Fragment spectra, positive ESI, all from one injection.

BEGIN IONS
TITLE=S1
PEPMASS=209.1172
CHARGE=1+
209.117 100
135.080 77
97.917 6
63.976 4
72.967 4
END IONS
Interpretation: Composition C12H17O3+; not identified further. Estimated probability 0.98. Observed at 79 s. Collision energy 23.
Annotated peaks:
- 209.117 = C12H17O3+ precursor
- 135.080 = C9H11O+ (C3H6O2 lost)

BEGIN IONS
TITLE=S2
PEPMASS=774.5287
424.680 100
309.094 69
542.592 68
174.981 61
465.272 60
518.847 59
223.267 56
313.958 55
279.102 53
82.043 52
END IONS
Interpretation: Not annotated. Observed at 89 s. Collision energy 23.

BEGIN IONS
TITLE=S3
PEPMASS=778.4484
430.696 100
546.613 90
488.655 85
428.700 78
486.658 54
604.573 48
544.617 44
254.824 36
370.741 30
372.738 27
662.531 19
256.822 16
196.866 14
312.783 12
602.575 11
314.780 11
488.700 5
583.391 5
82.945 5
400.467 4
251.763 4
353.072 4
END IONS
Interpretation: No annotation. Observed at 90 s. Collision energy 23.

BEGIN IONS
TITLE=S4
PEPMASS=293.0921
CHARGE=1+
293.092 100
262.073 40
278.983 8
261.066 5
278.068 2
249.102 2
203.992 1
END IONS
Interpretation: Ion C17H13N2O3+, likely [M+H]+ of C17H12N2O3; structure open. Estimated probability 0.95. Observed at 111 s. Collision energy 23.
Chance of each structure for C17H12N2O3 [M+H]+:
- COn1c(O)c(C2=Nc3ccccc3C2=O)c2ccccc21 (in silico), p=0.14
- COn1c(O)c(C2=c3ccccc3=NC2=O)c2ccccc21 (in silico), p=0.08
- not listed, p=0.78
Annotated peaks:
- 293.092 = C17H13N2O3+ precursor
- 262.073 = C16H10N2O2+•
- 261.066 = C16H9N2O2+ (CH4O lost)
- 249.102 = C16H13N2O+ (CO2 lost)

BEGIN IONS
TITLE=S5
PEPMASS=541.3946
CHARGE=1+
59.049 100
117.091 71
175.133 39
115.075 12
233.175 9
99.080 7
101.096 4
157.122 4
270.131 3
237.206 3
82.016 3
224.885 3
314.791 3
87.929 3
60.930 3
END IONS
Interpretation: Neutral formula C27H56O10 ([M+H]+); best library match PPG (9), SMILES CC(O)COC(C)COC(C)COC(C)COC(C)COC(C)COC(C)COC(C)COC(C)CO. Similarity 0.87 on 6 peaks. Observed at 118 s. Collision energy 23.
Annotated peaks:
- 233.175 = C12H25O4+
- 175.133 = C9H19O3+
- 117.091 = C6H13O2+
- 115.075 = C6H11O2+
- 101.096 = C6H13O+
- 99.080 = C6H11O+
- 59.049 = C3H7O+

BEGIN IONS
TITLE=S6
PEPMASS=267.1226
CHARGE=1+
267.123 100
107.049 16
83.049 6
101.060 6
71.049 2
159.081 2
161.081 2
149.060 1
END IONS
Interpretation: Composition C14H19O5+; not identified further. Estimated probability 0.99. Observed at 122 s. Collision energy 23.
Annotated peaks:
- 267.123 = C14H19O5+ precursor
- 161.081 = C7H13O4+
- 159.081 = C11H11O+
- 149.060 = C9H9O2+
- 107.049 = C7H7O+
- 101.060 = C5H9O2+
- 83.049 = C5H7O+
- 71.049 = C4H7O+

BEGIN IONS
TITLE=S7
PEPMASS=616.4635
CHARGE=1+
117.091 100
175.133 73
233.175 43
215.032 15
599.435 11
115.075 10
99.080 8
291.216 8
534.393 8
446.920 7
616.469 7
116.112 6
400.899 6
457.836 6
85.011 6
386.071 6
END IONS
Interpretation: [M+NH4]+ of C30H62O11: PPG (10), CC(O)COC(C)COC(C)COC(C)COC(C)COC(C)COC(C)COC(C)COC(C)COC(C)CO, or an isomer much like it. Likely class: Organooxygen compounds. Estimated probability 0.91. Observed at 122 s. Collision energy 23.
Chance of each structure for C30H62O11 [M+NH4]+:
- PPG (10), CC(O)COC(C)COC(C)COC(C)COC(C)COC(C)COC(C)COC(C)COC(C)COC(C)CO, p=0.46
- CC(O)COC(C)COC(C)COC(C)COC(C)COCC(C)OCC(C)OCC(C)OCC(C)OCC(C)O, p=0.10
- not listed, p=0.44
Annotated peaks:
- 616.469 = C30H66NO11+ precursor
- 599.435 = C30H63O11+ (NH3 lost)
- 291.216 = C15H31O5+
- 233.175 = C12H25O4+
- 175.133 = C9H19O3+
- 117.091 = C6H13O2+
- 115.075 = C6H11O2+
- 99.080 = C6H11O+

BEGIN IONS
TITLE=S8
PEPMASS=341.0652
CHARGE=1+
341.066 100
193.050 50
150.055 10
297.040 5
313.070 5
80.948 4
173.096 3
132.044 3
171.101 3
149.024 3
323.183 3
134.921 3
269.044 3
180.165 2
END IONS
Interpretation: Composition C18H13O7+; not identified further. Estimated probability 0.98. Observed at 124 s. Collision energy 23.
Chance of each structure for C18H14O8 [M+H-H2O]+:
- O=C(O)c1ccccc1C(=O)OCCOC(=O)c1ccccc1C(=O)O, p=0.35
- not listed, p=0.65
Annotated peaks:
- 341.066 = C18H13O7+ precursor
- 297.040 = C16H9O6+ (C2H4O lost)
- 269.044 = C15H9O5+ (C3H4O2 lost)
- 193.050 = C10H9O4+
- 149.024 = C8H5O3+

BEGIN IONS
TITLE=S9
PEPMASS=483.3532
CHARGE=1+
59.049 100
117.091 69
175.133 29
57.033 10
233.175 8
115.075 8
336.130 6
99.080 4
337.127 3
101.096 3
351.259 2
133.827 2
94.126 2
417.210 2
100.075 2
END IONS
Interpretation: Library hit: PPG (8); C24H50O9; [M+H]+; CC(O)COC(C)COC(C)COC(C)COC(C)COC(C)COC(C)COC(C)CO. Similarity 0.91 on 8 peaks. Observed at 131 s. Collision energy 23.
Annotated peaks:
- 233.175 = C12H25O4+
- 175.133 = C9H19O3+
- 117.091 = C6H13O2+
- 115.075 = C6H11O2+
- 101.096 = C6H13O+
- 99.080 = C6H11O+
- 59.049 = C3H7O+
- 57.033 = C3H5O+

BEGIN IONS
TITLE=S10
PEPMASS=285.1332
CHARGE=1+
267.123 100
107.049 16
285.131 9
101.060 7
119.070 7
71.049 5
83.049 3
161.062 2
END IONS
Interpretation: Ion C14H21O6+, likely [M+H]+ of C14H20O6; structure open. Estimated probability 0.99. Observed at 134 s. Collision energy 23.
Chance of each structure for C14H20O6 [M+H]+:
- O=C(CCc1ccc(O)cc1)OCC(CO)(CO)CO (in silico), p=0.21
- not listed, p=0.79
Annotated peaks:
- 285.131 = C14H21O6+ precursor
- 267.123 = C14H19O5+ (H2O lost)
- 119.070 = C5H11O3+
- 107.049 = C7H7O+
- 101.060 = C5H9O2+
- 71.049 = C4H7O+

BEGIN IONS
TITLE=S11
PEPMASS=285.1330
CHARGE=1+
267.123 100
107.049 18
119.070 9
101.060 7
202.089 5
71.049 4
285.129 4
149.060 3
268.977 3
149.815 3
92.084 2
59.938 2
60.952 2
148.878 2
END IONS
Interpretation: Composition C14H21O6+; not identified further. Estimated probability 0.99. Observed at 144 s. Collision energy 23.
Annotated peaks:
- 267.123 = C14H19O5+ (H2O lost)
- 119.070 = C5H11O3+
- 107.049 = C7H7O+
- 101.060 = C5H9O2+
- 71.049 = C4H7O+

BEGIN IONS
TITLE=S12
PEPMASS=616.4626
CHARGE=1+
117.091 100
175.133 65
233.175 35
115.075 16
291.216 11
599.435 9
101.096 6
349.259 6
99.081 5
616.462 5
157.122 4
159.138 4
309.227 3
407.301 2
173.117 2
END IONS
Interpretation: [M+NH4]+ of C30H62O11: PPG (10), CC(O)COC(C)COC(C)COC(C)COC(C)COC(C)COC(C)COC(C)COC(C)COC(C)CO, or an isomer much like it. Estimated probability 0.95. Observed at 146 s. Collision energy 23.
Chance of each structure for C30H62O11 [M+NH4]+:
- PPG (10), CC(O)COC(C)COC(C)COC(C)COC(C)COC(C)COC(C)COC(C)COC(C)COC(C)CO, p=0.48
- CC(O)COC(C)COC(C)COC(C)COC(C)COCC(C)OCC(C)OCC(C)OCC(C)OCC(C)O, p=0.10
- not listed, p=0.42
Annotated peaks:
- 616.462 = C30H66NO11+ precursor
- 599.435 = C30H63O11+ (NH3 lost)
- 291.216 = C15H31O5+
- 233.175 = C12H25O4+
- 175.133 = C9H19O3+
- 117.091 = C6H13O2+
- 115.075 = C6H11O2+
- 101.096 = C6H13O+
- 99.081 = C6H11O+

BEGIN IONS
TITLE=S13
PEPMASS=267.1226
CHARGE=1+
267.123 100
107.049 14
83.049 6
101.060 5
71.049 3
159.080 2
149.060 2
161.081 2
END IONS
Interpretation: Composition C14H19O5+; not identified further. Estimated probability 0.99. Observed at 147 s. Collision energy 23.
Annotated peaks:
- 267.123 = C14H19O5+ precursor
- 161.081 = C7H13O4+
- 159.080 = C11H11O+
- 149.060 = C9H9O2+
- 107.049 = C7H7O+
- 101.060 = C5H9O2+
- 83.049 = C5H7O+
- 71.049 = C4H7O+

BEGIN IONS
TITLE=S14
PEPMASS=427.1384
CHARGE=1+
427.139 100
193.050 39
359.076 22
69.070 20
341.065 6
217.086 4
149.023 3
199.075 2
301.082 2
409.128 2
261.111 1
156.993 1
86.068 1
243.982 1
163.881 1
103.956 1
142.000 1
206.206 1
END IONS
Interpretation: Best ion formula, uncertain: C23H23O8+. Estimated probability 0.83. Observed at 155 s. Collision energy 23.
Annotated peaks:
- 427.139 = C23H23O8+ precursor
- 409.128 = C23H21O7+ (H2O lost)
- 359.076 = C18H15O8+ (C5H8 lost)
- 341.065 = C18H13O7+ (C5H10O lost)
- 217.086 = C13H13O3+
- 199.075 = C13H11O2+
- 193.050 = C10H9O4+
- 149.023 = C8H5O3+
- 69.070 = C5H9+

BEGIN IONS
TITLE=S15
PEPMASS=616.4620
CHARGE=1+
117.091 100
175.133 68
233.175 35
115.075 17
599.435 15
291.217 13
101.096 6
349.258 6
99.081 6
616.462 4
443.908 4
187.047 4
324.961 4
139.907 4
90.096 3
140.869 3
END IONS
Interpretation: [M+NH4]+ of C30H62O11: PPG (10), CC(O)COC(C)COC(C)COC(C)COC(C)COC(C)COC(C)COC(C)COC(C)COC(C)CO, or an isomer much like it. Estimated probability 0.93. Observed at 157 s. Collision energy 23.
Chance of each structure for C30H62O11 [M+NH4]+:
- PPG (10), CC(O)COC(C)COC(C)COC(C)COC(C)COC(C)COC(C)COC(C)COC(C)COC(C)CO, p=0.47
- CC(O)COC(C)COC(C)COC(C)COC(C)COCC(C)OCC(C)OCC(C)OCC(C)OCC(C)O, p=0.10
- not listed, p=0.43
Annotated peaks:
- 616.462 = C30H66NO11+ precursor
- 599.435 = C30H63O11+ (NH3 lost)
- 291.217 = C15H31O5+
- 233.175 = C12H25O4+
- 175.133 = C9H19O3+
- 117.091 = C6H13O2+
- 115.075 = C6H11O2+
- 101.096 = C6H13O+
- 99.081 = C6H11O+

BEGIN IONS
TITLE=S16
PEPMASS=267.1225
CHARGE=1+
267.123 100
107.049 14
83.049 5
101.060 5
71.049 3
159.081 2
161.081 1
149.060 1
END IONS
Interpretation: Composition C14H19O5+; not identified further. Estimated probability 0.99. Observed at 157 s. Collision energy 23.
Annotated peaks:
- 267.123 = C14H19O5+ precursor
- 161.081 = C7H13O4+
- 159.081 = C11H11O+
- 149.060 = C9H9O2+
- 107.049 = C7H7O+
- 101.060 = C5H9O2+
- 83.049 = C5H7O+
- 71.049 = C4H7O+

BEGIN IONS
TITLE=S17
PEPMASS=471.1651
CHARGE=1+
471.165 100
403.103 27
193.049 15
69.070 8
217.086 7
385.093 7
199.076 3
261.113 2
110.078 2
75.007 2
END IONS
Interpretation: C25H27O9+ fits the precursor and fragments; [M+H]+ of C25H26O9. Structure not assigned. Observed at 159 s. Collision energy 23.
Annotated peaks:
- 471.165 = C25H27O9+ precursor
- 403.103 = C20H19O9+ (C5H8 lost)
- 385.093 = C20H17O8+ (C5H10O lost)
- 217.086 = C13H13O3+
- 199.076 = C13H11O2+
- 193.049 = C10H9O4+
- 75.007 = C2H3O3+
- 69.070 = C5H9+

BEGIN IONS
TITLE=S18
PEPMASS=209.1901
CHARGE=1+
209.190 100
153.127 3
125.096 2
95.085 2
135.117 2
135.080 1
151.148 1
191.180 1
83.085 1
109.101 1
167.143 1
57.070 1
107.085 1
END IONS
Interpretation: Composition C14H25O+; not identified further. Estimated probability 1.00. Observed at 160 s. Collision energy 23.
Annotated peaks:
- 209.190 = C14H25O+ precursor
- 191.180 = C14H23+ (H2O lost)
- 167.143 = C11H19O+ (C3H6 lost)
- 153.127 = C10H17O+ (C4H8 lost)
- 151.148 = C11H19+ (C3H6O lost)
- 135.117 = C10H15+ (C4H10O lost)
- 125.096 = C8H13O+ (C6H12 lost)
- 109.101 = C8H13+
- 107.085 = C8H11+
- 95.085 = C7H11+
- 83.085 = C6H11+
- 57.070 = C4H9+

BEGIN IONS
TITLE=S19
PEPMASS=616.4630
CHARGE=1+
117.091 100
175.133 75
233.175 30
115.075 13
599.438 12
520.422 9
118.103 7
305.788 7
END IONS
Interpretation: [M+NH4]+ of C30H62O11: PPG (10), CC(O)COC(C)COC(C)COC(C)COC(C)COC(C)COC(C)COC(C)COC(C)COC(C)CO, or an isomer much like it. Likely class: Organooxygen compounds. Estimated probability 0.92. Observed at 167 s. Collision energy 23.
Chance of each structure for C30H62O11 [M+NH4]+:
- PPG (10), CC(O)COC(C)COC(C)COC(C)COC(C)COC(C)COC(C)COC(C)COC(C)COC(C)CO, p=0.47
- CC(O)COC(C)COC(C)COC(C)COC(C)COCC(C)OCC(C)OCC(C)OCC(C)OCC(C)O, p=0.10
- not listed, p=0.43
Annotated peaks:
- 520.422 = C28H58NO7+ (C2H8O4 lost)
- 233.175 = C12H25O4+
- 175.133 = C9H19O3+
- 117.091 = C6H13O2+
- 115.075 = C6H11O2+

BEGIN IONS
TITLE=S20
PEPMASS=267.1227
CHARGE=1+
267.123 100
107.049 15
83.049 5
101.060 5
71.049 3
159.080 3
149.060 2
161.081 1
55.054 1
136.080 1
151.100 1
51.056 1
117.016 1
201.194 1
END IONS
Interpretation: Composition C14H19O5+; not identified further. Estimated probability 0.99. Observed at 170 s. Collision energy 23.
Annotated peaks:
- 267.123 = C14H19O5+ precursor
- 161.081 = C7H13O4+
- 159.080 = C11H11O+
- 149.060 = C9H9O2+
- 107.049 = C7H7O+
- 101.060 = C5H9O2+
- 83.049 = C5H7O+
- 71.049 = C4H7O+
- 55.054 = C4H7+

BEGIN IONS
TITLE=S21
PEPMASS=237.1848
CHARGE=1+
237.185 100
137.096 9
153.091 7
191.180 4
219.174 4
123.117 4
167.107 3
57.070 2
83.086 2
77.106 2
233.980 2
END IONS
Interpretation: Composition C15H25O2+; not identified further. Estimated probability 1.00. Observed at 178 s. Collision energy 23.
Annotated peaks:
- 237.185 = C15H25O2+ precursor
- 219.174 = C15H23O+ (H2O lost)
- 191.180 = C14H23+ (CH2O2 lost)
- 167.107 = C10H15O2+ (C5H10 lost)
- 153.091 = C9H13O2+ (C6H12 lost)
- 137.096 = C9H13O+
- 123.117 = C9H15+
- 83.086 = C6H11+
- 57.070 = C4H9+

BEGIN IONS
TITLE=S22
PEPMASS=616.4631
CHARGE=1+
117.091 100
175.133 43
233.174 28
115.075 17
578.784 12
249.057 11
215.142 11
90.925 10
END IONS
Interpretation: [M+NH4]+ of C30H62O11: PPG (10), CC(O)COC(C)COC(C)COC(C)COC(C)COC(C)COC(C)COC(C)COC(C)COC(C)CO, or an isomer much like it. Likely class: Organooxygen compounds. Estimated probability 0.91. Observed at 178 s. Collision energy 23.
Chance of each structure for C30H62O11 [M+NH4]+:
- PPG (10), CC(O)COC(C)COC(C)COC(C)COC(C)COC(C)COC(C)COC(C)COC(C)COC(C)CO, p=0.46
- CC(O)COC(C)COC(C)COC(C)COC(C)COCC(C)OCC(C)OCC(C)OCC(C)OCC(C)O, p=0.10
- not listed, p=0.44
Annotated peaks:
- 233.174 = C12H25O4+
- 175.133 = C9H19O3+
- 117.091 = C6H13O2+
- 115.075 = C6H11O2+

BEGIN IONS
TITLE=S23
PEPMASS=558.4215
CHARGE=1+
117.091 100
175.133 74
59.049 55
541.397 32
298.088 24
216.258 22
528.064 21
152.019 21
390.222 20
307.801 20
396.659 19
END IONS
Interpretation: Composition C27H60NO10+; not identified further. Likely class: Organooxygen compounds. Estimated probability 0.99. Observed at 180 s. Collision energy 23.
Annotated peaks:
- 175.133 = C9H19O3+
- 152.019 = C3H6NO6+
- 117.091 = C6H13O2+
- 59.049 = C3H7O+

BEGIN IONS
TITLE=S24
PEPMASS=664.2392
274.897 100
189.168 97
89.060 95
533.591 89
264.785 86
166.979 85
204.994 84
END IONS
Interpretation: No annotation. Observed at 182 s. Collision energy 23.

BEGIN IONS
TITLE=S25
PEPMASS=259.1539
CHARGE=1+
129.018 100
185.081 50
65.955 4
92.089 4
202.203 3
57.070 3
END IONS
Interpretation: Ion C13H23O5+, likely [M+H]+ of C13H22O5; structure open. Estimated probability 0.93. Observed at 186 s. Collision energy 23.
Chance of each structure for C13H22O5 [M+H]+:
- bis(2-methylpropyl) 3-oxopentanedioate, CC(C)COC(=O)CC(=O)CC(=O)OCC(C)C, p=0.06
- dibutyl 3-oxopentanedioate, CCCCOC(=O)CC(=O)CC(=O)OCCCC, p=0.06
- dibutyl 2-acetylpropanedioate, CCCCOC(=O)C(C(C)=O)C(=O)OCCCC, p=0.06
- bis(2-methylpropyl) 2-acetylpropanedioate, CC(=O)C(C(=O)OCC(C)C)C(=O)OCC(C)C, p=0.05
- not listed, p=0.77
Annotated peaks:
- 185.081 = C9H13O4+ (C4H10O lost)
- 129.018 = C5H5O4+

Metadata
Organism or sample type: Homo sapiens
MS platform: Thermo Orbitrap Exploris 240
Study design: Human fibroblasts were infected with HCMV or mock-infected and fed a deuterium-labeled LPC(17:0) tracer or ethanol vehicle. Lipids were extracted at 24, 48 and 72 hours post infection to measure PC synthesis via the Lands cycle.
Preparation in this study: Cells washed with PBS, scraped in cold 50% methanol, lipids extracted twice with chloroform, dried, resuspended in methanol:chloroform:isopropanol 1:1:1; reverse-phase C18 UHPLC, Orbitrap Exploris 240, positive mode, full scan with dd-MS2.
Sample: time: 48 hours post infection; material: cultured fibroblast cells; treatment: HCMV infection (TB40/E-GFP); strain: HFF-hTERT fibroblasts
Dataset: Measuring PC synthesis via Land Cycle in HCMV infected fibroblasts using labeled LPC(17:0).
